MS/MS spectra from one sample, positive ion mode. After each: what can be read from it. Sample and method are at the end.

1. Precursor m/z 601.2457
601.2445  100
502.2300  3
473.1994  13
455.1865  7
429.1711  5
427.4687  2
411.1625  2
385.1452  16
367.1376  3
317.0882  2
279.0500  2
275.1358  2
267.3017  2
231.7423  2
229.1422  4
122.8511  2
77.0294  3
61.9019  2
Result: Likely formula C26H42O14 ([M+Na]+, ion C26H42NaO14+). Class: Carboxylic acids and derivatives. Eluted at 717 s.
Structure candidates for C26H42O14 [M+Na]+, most likely first: O=C(O)CCCCC(=O)OCCOCCOC(=O)CCCCC(=O)OCCOCCOC(=O)CCCCC(=O)O (in silico) 0.15 | something else 0.85
Assigned peaks: 601.2445 precursor | 455.1865 C20H32NaO10+ | 429.1711 C18H30NaO10+ | 411.1625 C18H28NaO9+ | 385.1452 C16H26NaO9+ | 367.1376 C18H23O8+ | 279.0500 C13H11O7+ | 229.1422 C12H21O4+

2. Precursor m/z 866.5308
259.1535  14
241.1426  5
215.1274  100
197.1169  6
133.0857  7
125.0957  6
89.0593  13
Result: Likely formula C39H76O19 ([M+NH4]+, ion C39H80NO19+). Eluted at 721 s.
Structure candidates for C39H76O19 [M+NH4]+, most likely first: O=C(O)CCCCCCCC(=O)OCCOCCOCCOCCOCCOCCOCCOCCOCCOCCOCCOCCOCCOCCOCCO (in silico) 0.20 | something else 0.80
Assigned peaks: 259.1535 C13H23O5+ | 241.1426 C13H21O4+ | 215.1274 C11H19O4+ | 197.1169 C11H17O3+ | 133.0857 C6H13O3+ | 125.0957 C8H13O+ | 89.0593 C4H9O2+

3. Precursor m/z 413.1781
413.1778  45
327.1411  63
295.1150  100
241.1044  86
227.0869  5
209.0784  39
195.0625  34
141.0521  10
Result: Likely formula C18H30O9 ([M+Na]+, ion C18H30NaO9+). Eluted at 731 s.
Assigned peaks: 413.1778 precursor | 327.1411 C14H24NaO7+ (C4H6O2 lost) | 295.1150 C13H20NaO6+ | 241.1044 C10H18NaO5+ | 209.0784 C9H14NaO4+ | 195.0625 C8H12NaO4+ | 141.0521 C5H10NaO3+

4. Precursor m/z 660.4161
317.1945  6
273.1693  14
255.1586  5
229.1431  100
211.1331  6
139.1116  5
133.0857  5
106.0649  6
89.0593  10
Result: Likely formula C30H58O14 ([M+NH4]+, ion C30H62NO14+). Eluted at 737 s.
Structure candidates for C30H58O14 [M+NH4]+, most likely first: O=C(CCCCCCCCC(=O)OCCOCCOCCOCCOCCO)OCCOCCOCCOCCOCCO (in silico) 0.11 | O=C(O)CCCCCCCCC(=O)OCCOCCOCCOCCOCCOCCOCCOCCOCCOCCO (in silico) 0.05 | something else 0.84
Assigned peaks: 317.1945 C16H29O6+ | 273.1693 C14H25O5+ | 255.1586 C14H23O4+ | 229.1431 C12H21O4+ | 211.1331 C12H19O3+ | 139.1116 C9H15O+ | 133.0857 C6H13O3+ | 89.0593 C4H9O2+

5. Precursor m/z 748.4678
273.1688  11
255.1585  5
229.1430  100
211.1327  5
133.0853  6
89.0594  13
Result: Likely formula C34H66O16 ([M+NH4]+, ion C34H70NO16+). Eluted at 753 s.
Structure candidates for C34H66O16 [M+NH4]+, most likely first: O=C(O)CCCCCCCCC(=O)OCCOCCOCCOCCOCCOCCOCCOCCOCCOCCOCCOCCO (in silico) 0.09 | O=C(CCCCCCCCC(=O)OCCOCCOCCOCCOCCOCCO)OCCOCCOCCOCCOCCOCCO (in silico) 0.07 | something else 0.84
Assigned peaks: 273.1688 C14H25O5+ | 255.1585 C14H23O4+ | 229.1430 C12H21O4+ | 211.1327 C12H19O3+ | 133.0853 C6H13O3+ | 89.0594 C4H9O2+

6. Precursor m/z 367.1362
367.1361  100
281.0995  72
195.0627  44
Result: Ion formula C16H24NaO8+; adduct and structure open. Eluted at 764 s.
Assigned peaks: 367.1361 precursor | 281.0995 C12H18NaO6+ (C4H6O2 lost) | 195.0627 C8H12NaO4+

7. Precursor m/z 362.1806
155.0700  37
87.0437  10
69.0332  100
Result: Likely formula C16H24O8 ([M+NH4]+, ion C16H28NO8+). Eluted at 767 s.
Structure candidates for C16H24O8 [M+NH4]+, most likely first: CC1CC(=O)OC(C)CC(=O)OC(C)CC(=O)OC(C)CC(=O)O1 0.48 | CC=CC(=O)OC(C)CC(=O)OC(C)CC(=O)OC(C)CC(=O)O (in silico) 0.03 | something else 0.49
Assigned peaks: 155.0700 C8H11O3+ | 87.0437 C4H7O2+ | 69.0332 C4H5O+

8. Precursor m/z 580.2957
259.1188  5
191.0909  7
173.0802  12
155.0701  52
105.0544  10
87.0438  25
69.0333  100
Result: Likely formula C26H42O13 ([M+NH4]+, ion C26H46NO13+). Class: Carboxylic acids and derivatives. Eluted at 792 s.
Structure candidates for C26H42O13 [M+NH4]+, most likely first: CCOC(=O)CC(C)OC(=O)CC(C)OC(=O)CC(C)OC(=O)CC(C)OC(=O)CC(C)OC(=O)CC(C)O (in silico) 0.21 | something else 0.79
Assigned peaks: 191.0909 C8H15O5+ | 173.0802 C8H13O4+ | 155.0701 C8H11O3+ | 105.0544 C4H9O3+ | 87.0438 C4H7O2+ | 69.0333 C4H5O+

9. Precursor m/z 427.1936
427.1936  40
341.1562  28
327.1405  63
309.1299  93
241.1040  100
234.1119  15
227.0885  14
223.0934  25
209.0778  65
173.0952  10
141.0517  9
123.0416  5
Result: Likely formula C19H32O9 ([M+Na]+, ion C19H32NaO9+). Eluted at 801 s.
Assigned peaks: 427.1936 precursor | 341.1562 C15H26NaO7+ (C4H6O2 lost) | 327.1405 C14H24NaO7+ | 309.1299 C14H22NaO6+ | 241.1040 C10H18NaO5+ | 227.0885 C9H16NaO5+ | 223.0934 C10H16NaO4+ | 209.0778 C9H14NaO4+ | 173.0952 C12H13O+ | 141.0517 C5H10NaO3+ | 123.0416 C5H8NaO2+

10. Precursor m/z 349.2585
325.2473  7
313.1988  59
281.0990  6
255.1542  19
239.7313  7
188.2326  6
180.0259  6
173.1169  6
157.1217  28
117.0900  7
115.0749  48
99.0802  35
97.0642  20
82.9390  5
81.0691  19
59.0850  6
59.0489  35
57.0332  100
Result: Ion formula C18H37O6+; adduct and structure open. Eluted at 812 s.
Assigned peaks: 173.1169 C9H17O3+ | 157.1217 C9H17O2+ | 117.0900 C6H13O2+ | 115.0749 C6H11O2+ | 99.0802 C6H11O+ | 97.0642 C6H9O+ | 81.0691 C6H9+ | 59.0850 C4H11+ | 59.0489 C3H7O+ | 57.0332 C3H5O+

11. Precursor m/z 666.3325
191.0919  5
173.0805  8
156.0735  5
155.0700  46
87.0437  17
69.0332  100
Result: Likely formula C30H48O15 ([M+NH4]+, ion C30H52NO15+). Class: Carboxylic acids and derivatives. Eluted at 878 s.
Structure candidates for C30H48O15 [M+NH4]+, most likely first: CCOC(=O)CC(C)OC(=O)CC(C)OC(=O)CC(C)OC(=O)CC(C)OC(=O)CC(C)OC(=O)CC(C)OC(=O)CC(C)O (in silico) 0.17 | something else 0.83
Assigned peaks: 191.0919 C8H15O5+ | 173.0805 C8H13O4+ | 155.0700 C8H11O3+ | 87.0437 C4H7O2+ | 69.0332 C4H5O+

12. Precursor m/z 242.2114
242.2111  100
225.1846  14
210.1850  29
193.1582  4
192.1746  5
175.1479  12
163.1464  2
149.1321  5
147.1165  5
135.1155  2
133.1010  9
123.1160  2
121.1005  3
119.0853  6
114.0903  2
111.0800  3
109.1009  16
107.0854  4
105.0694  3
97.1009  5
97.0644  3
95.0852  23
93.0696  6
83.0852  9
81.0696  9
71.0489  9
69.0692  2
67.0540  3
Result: Ion formula C14H28NO2+; adduct and structure open. Eluted at 920 s.
Assigned peaks: 242.2111 precursor | 225.1846 C14H25O2+ (NH3 lost) | 210.1850 C13H24NO+ (CH4O lost) | 193.1582 C13H21O+ (CH7NO lost) | 192.1746 C13H22N+ (CH6O2 lost) | 175.1479 C13H19+ (CH9NO2 lost) | 149.1321 C11H17+ (C3H11NO2 lost) | 147.1165 C11H15+ (C3H13NO2 lost) | 133.1010 C10H13+ | 123.1160 C9H15+ | 121.1005 C9H13+ | 119.0853 C9H11+ | 114.0903 C6H12NO+ | 111.0800 C7H11O+ | 109.1009 C8H13+ | 107.0854 C8H11+ | 105.0694 C8H9+ | 97.1009 C7H13+ | 97.0644 C6H9O+ | 95.0852 C7H11+ | 93.0696 C7H9+ | 83.0852 C6H11+ | 81.0696 C6H9+ | 71.0489 C4H7O+ | 69.0692 C5H9+ | 67.0540 C5H7+

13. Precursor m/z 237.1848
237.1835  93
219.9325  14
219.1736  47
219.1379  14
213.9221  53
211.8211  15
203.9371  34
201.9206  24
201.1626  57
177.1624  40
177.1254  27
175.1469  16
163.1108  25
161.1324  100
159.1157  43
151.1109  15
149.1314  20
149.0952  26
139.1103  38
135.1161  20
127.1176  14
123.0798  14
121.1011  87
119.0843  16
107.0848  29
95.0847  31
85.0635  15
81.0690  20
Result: Ion formula C15H25O2+; adduct and structure open. Eluted at 949 s.
Assigned peaks: 237.1835 precursor | 219.1736 C15H23O+ (H2O lost) | 201.1626 C15H21+ (2 H2O lost) | 177.1624 C13H21+ (C2H4O2 lost) | 175.1469 C13H19+ (C2H6O2 lost) | 163.1108 C11H15O+ (C4H10O lost) | 161.1324 C12H17+ (C3H8O2 lost) | 159.1157 C12H15+ (C3H10O2 lost) | 151.1109 C10H15O+ (C5H10O lost) | 149.1314 C11H17+ (C4H8O2 lost) | 149.0952 C10H13O+ (C5H12O lost) | 135.1161 C10H15+ | 123.0798 C8H11O+ | 121.1011 C9H13+ | 119.0843 C9H11+ | 107.0848 C8H11+ | 95.0847 C7H11+ | 81.0690 C6H9+

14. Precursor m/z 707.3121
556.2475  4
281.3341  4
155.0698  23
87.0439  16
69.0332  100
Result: Ion formula C32H51O17+; adduct and structure open. Another ion of the same compound would help confirm this. Eluted at 954 s.
Assigned peaks: 155.0698 C8H11O3+ | 87.0439 C4H7O2+ | 69.0332 C4H5O+

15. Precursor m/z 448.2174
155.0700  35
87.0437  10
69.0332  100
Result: Likely formula C20H30O10 ([M+NH4]+, ion C20H34NO10+). Class: Carboxylic acids and derivatives. Eluted at 970 s.
Assigned peaks: 155.0700 C8H11O3+ | 87.0437 C4H7O2+ | 69.0332 C4H5O+

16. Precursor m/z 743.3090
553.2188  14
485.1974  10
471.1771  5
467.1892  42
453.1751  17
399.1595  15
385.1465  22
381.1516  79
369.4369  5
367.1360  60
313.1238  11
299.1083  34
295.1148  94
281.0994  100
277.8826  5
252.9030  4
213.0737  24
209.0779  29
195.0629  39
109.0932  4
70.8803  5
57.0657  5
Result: Likely formula C33H52O17 ([M+Na]+, ion C33H52NaO17+). Class: Carboxylic acids and derivatives. Eluted at 1002 s.
Structure candidates for C33H52O17 [M+Na]+, most likely first: COC(=O)CC(C)OC(=O)CC(C)OC(=O)CC(C)OC(=O)CC(C)OC(=O)CC(C)OC(=O)CC(C)OC(=O)CC(C)OC(=O)CC(C)O (in silico) 0.16 | something else 0.84
Assigned peaks: 485.1974 C21H34NaO11+ | 453.1751 C22H29O10+ | 399.1595 C26H23O4+ | 385.1465 C16H26NaO9+ | 381.1516 C17H26NaO8+ | 367.1360 C16H24NaO8+ | 295.1148 C13H20NaO6+ | 281.0994 C12H18NaO6+ | 213.0737 C8H14NaO5+ | 209.0779 C9H14NaO4+ | 195.0629 C8H12NaO4+

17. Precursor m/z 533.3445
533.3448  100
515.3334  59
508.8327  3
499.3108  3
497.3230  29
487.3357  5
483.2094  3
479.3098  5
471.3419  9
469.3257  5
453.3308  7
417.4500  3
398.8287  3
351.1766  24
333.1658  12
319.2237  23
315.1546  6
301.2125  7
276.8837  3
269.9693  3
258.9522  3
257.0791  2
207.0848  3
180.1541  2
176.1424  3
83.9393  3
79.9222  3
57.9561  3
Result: Likely formula C29H50O7 ([M+Na]+, ion C29H50NaO7+). Eluted at 1046 s.
Structure candidates for C29H50O7 [M+Na]+, most likely first: CCC(C)CC(C=C(C)C(O)C(C)C=CC(O)C(C)C=CC(O)C(C)C=CC(O)C(C)C(=O)O)CO 0.08 | CC(C)=CC=CC(C)CC=CC(C)C1CCCC(O)C(O)C(O)CC(C)C(O)CC(O)CCC(=O)O1 0.05 | something else 0.87
Assigned peaks: 533.3448 precursor | 515.3334 C29H48NaO6+ (H2O lost) | 351.1766 C17H28NaO6+ | 333.1658 C17H26NaO5+ | 319.2237 C18H32NaO3+ | 301.2125 C18H30NaO2+

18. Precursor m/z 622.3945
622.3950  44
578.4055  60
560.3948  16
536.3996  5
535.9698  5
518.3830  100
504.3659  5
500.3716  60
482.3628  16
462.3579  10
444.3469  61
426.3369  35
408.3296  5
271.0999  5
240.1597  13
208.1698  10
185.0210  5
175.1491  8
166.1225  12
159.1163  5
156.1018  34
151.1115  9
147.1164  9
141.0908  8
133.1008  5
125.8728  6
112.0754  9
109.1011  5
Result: Ion formula C34H56NO9+; adduct and structure open. Eluted at 1051 s.
Assigned peaks: 622.3950 precursor | 578.4055 C33H56NO7+ (CO2 lost) | 560.3948 C33H54NO6+ (CH2O3 lost) | 518.3830 C31H52NO5+ | 504.3659 C30H50NO5+ | 500.3716 C31H50NO4+ | 482.3628 C31H48NO3+ | 462.3579 C28H48NO4+ | 444.3469 C28H46NO3+ | 426.3369 C28H44NO2+ | 240.1597 C13H22NO3+ | 208.1698 C13H22NO+ | 166.1225 C10H16NO+ | 159.1163 C12H15+ | 156.1018 C8H14NO2+ | 151.1115 C10H15O+ | 147.1164 C11H15+ | 141.0908 C8H13O2+ | 133.1008 C10H13+ | 112.0754 C6H10NO+ | 109.1011 C8H13+

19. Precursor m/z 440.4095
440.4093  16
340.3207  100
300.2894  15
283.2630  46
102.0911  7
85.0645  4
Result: Likely formula C27H53NO3 ([M+H]+, ion C27H54NO3+). Class: Fatty Acyls. Eluted at 1067 s.
Structure candidates for C27H53NO3 [M+H]+, most likely first: CCCCCCCCCCCCCCCC(=O)OCCN1C(C)(C)CC(O)CC1(C)C (in silico) 0.20 | something else 0.80
Assigned peaks: 440.4093 precursor | 340.3207 C21H42NO2+ | 300.2894 C18H38NO2+ | 283.2630 C18H35O2+ | 102.0911 C5H12NO+ | 85.0645 C5H9O+

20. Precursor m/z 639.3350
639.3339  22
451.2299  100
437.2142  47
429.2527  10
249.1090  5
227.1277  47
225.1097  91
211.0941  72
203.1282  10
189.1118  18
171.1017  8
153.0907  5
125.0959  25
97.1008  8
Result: Likely formula C31H52O12 ([M+Na]+, ion C31H52NaO12+). Class: Glycerolipids. Eluted at 1101 s.
Assigned peaks: 639.3339 precursor | 451.2299 C22H36NaO8+ | 437.2142 C21H34NaO8+ | 249.1090 C12H18NaO4+ | 227.1277 C12H19O4+ | 225.1097 C10H18NaO4+ | 211.0941 C9H16NaO4+ | 203.1282 C10H19O4+ | 189.1118 C9H17O4+ | 171.1017 C9H15O3+ | 153.0907 C9H13O2+ | 125.0959 C8H13O+ | 97.1008 C7H13+

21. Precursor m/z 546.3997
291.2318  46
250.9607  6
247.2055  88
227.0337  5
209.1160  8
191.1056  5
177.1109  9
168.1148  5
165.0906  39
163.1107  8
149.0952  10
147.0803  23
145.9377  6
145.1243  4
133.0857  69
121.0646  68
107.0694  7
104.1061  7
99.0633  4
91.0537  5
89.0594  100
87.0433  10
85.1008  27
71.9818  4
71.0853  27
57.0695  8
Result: Likely formula C29H52O8 ([M+NH4]+, ion C29H56NO8+). Class: Phenol ethers. Eluted at 1165 s.
Structure candidates for C29H52O8 [M+NH4]+, most likely first: CCCCCCCCCc1ccc(OCCOCCOCCOCCOCCOCCOCCO)cc1 0.49 | CCCCCCC(C)(C)c1ccc(OCCOCCOCCOCCOCCOCCOCCO)cc1 0.06 | CCC(C)CCC(CC)c1ccc(OCCOCCOCCOCCOCCOCCOCCO)cc1 0.05 | CC(C)CCCCCCc1ccc(OCCOCCOCCOCCOCCOCCOCCO)cc1 0.03 | something else 0.37
Assigned peaks: 291.2318 C19H31O2+ | 247.2055 C17H27O+ | 209.1160 C12H17O3+ | 191.1056 C12H15O2+ | 165.0906 C10H13O2+ | 163.1107 C11H15O+ | 149.0952 C10H13O+ | 147.0803 C10H11O+ | 121.0646 C8H9O+ | 107.0694 C4H11O3+ | 91.0537 C7H7+ | 87.0433 C4H7O2+ | 85.1008 C6H13+ | 71.0853 C5H11+ | 57.0695 C4H9+

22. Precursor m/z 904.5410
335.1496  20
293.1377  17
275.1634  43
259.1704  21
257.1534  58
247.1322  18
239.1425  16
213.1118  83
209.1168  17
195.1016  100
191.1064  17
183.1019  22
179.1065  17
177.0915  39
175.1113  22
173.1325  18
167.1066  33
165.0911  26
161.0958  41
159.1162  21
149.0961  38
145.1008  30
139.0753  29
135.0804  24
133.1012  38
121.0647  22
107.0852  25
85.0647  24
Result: Likely formula C49H74O14 ([M+NH4]+, ion C49H78NO14+). Eluted at 1209 s.
Assigned peaks: 293.1377 C16H21O5+ | 275.1634 C17H23O3+ | 257.1534 C17H21O2+ | 247.1322 C15H19O3+ | 239.1425 C17H19O+ | 213.1118 C11H17O4+ | 209.1168 C12H17O3+ | 195.1016 C11H15O3+ | 191.1064 C12H15O2+ | 183.1019 C10H15O3+ | 179.1065 C11H15O2+ | 177.0915 C11H13O2+ | 175.1113 C12H15O+ | 173.1325 C13H17+ | 167.1066 C10H15O2+ | 165.0911 C10H13O2+ | 161.0958 C11H13O+ | 159.1162 C12H15+ | 149.0961 C10H13O+ | 145.1008 C11H13+ | 139.0753 C8H11O2+ | 135.0804 C9H11O+ | 133.1012 C10H13+ | 121.0647 C8H9O+ | 107.0852 C8H11+ | 85.0647 C5H9O+

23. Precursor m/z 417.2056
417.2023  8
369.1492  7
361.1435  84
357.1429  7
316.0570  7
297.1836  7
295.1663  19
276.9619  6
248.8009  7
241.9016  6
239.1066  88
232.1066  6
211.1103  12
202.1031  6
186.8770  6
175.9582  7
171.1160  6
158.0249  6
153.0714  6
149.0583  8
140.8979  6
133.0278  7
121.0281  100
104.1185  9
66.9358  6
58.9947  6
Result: Ion formula C27H29O4+; adduct and structure open. Eluted at 1232 s.
Assigned peaks: 417.2023 precursor | 361.1435 C23H21O4+ (C4H8 lost) | 297.1836 C20H25O2+ | 239.1066 C16H15O2+ | 211.1103 C15H15O+ | 171.1160 C13H15+ | 133.0278 C8H5O2+ | 121.0281 C7H5O2+

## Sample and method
Source given for the study: environmental samples
MS platform: Q Exactive
Preparation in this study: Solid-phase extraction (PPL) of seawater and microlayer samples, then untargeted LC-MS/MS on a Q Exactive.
Setting: seaspray mesocosm
Material: sea surface microlayer
Extract: solid-phase extraction (PPL)
Project: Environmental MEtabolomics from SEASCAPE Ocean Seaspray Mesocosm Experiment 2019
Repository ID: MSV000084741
